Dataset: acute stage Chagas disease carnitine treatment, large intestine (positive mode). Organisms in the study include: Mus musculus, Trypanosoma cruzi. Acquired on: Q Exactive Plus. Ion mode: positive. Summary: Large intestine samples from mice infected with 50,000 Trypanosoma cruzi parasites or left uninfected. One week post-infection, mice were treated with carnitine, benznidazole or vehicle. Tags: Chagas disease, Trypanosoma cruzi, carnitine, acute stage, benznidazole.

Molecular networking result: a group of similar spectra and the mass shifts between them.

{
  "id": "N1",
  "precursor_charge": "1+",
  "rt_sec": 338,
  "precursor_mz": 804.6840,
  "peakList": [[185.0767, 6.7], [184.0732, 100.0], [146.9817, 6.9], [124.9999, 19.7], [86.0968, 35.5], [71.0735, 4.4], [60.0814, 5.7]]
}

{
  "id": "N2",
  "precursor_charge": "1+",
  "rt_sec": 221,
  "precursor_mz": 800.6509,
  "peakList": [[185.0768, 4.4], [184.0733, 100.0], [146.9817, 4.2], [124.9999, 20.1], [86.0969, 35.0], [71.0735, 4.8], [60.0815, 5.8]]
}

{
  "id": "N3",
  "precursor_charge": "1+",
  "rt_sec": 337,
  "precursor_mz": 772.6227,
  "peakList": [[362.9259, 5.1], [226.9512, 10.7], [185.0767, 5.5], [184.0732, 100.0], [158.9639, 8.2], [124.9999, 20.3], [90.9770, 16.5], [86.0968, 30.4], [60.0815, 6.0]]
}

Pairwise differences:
N1 vs N2: delta m/z 4.0330, +H4
N1 vs N3: delta m/z 32.0613, +C2H8

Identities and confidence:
N2: [M+H]+ of PC O-38:2, C46H90NO7P.
N1: Likely formula C46H94NO7P ([M+H]+, ion C46H95NO7P+). Estimated probability 0.91.
N3: ether phosphatidylcholine; PC O-36:2; C44H86NO7P; [M+H]+.
